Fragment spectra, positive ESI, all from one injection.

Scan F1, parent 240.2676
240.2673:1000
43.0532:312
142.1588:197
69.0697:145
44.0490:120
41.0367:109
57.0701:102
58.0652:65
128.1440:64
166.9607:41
The ion is C16H34N+. RT = 5.3 min.
Annotated peaks: 43.0532 = C3H7+; 44.0490 = C2H6N+; 57.0701 = C4H9+; 58.0652 = C3H8N+; 69.0697 = C5H9+; 128.1440 = C8H18N+; 142.1588 = C9H20N+ (loss of C7H14); 240.2673 = C16H34N+ precursor

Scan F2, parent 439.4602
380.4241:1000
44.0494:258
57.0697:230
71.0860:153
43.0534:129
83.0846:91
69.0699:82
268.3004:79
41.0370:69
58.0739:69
Ion C28H59N2O+, likely [M+H]+ of C28H58N2O; structure open. RT = 5.5 min.
Annotated peaks: 43.0534 = C3H7+; 44.0494 = C2H6N+; 57.0697 = C4H9+; 69.0699 = C5H9+; 71.0860 = C5H11+; 83.0846 = C6H11+; 268.3004 = C18H38N+; 380.4241 = C26H54N+ (loss of C2H5NO)

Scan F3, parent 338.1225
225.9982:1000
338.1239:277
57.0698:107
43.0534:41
Unassigned. RT = 5.4 min

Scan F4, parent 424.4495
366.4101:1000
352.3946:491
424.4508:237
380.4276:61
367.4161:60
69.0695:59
The ion is C28H58NO+. RT = 5.7 min.
Annotated peaks: 69.0695 = C5H9+; 352.3946 = C24H50N+ (loss of C4H8O); 366.4101 = C25H52N+ (loss of C3H6O); 424.4508 = C28H58NO+ precursor

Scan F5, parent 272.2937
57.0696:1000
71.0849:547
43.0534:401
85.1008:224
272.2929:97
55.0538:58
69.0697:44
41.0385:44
The ion is C17H38NO+. RT = 5.8 min.
Annotated peaks: 41.0385 = C3H5+; 43.0534 = C3H7+; 55.0538 = C4H7+; 57.0696 = C4H9+; 69.0697 = C5H9+; 71.0849 = C5H11+; 85.1008 = C6H13+; 272.2929 = C17H38NO+ precursor

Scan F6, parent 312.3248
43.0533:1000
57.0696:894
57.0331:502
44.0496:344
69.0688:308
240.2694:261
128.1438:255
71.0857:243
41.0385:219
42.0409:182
Ion C20H42NO+, likely [M+H]+ of C20H41NO; structure open. RT = 5.5 min.
Annotated peaks: 41.0385 = C3H5+; 43.0533 = C3H7+; 44.0496 = C2H6N+; 57.0331 = C3H5O+; 57.0696 = C4H9+; 69.0688 = C5H9+; 71.0857 = C5H11+; 128.1438 = C8H18N+; 240.2694 = C16H34N+ (loss of C4H8O)

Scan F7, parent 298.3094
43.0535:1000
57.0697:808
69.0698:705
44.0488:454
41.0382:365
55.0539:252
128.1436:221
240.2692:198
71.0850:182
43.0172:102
Ion C19H40NO+, likely [M+H]+ of C19H39NO; structure open. RT = 5.3 min.
Annotated peaks: 41.0382 = C3H5+; 43.0172 = C2H3O+; 43.0535 = C3H7+; 44.0488 = C2H6N+; 55.0539 = C4H7+; 57.0697 = C4H9+; 69.0698 = C5H9+; 71.0850 = C5H11+; 128.1436 = C8H18N+; 240.2692 = C16H34N+ (loss of C3H6O)

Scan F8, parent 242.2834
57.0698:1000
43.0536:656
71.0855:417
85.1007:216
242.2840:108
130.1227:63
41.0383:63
The ion is C16H36N+. Likely class: Organonitrogen compounds. RT = 5.6 min.
Annotated peaks: 41.0383 = C3H5+; 43.0536 = C3H7+; 57.0698 = C4H9+; 71.0855 = C5H11+; 85.1007 = C6H13+; 242.2840 = C16H36N+ precursor

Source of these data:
Sample origin: Phaeobacter piscinae
Acquired on: 6540 Q-TOF LC/MS
Strain: S26
Genome: PRJNA266107
Genotype: wild type
Time: 72 h
Study: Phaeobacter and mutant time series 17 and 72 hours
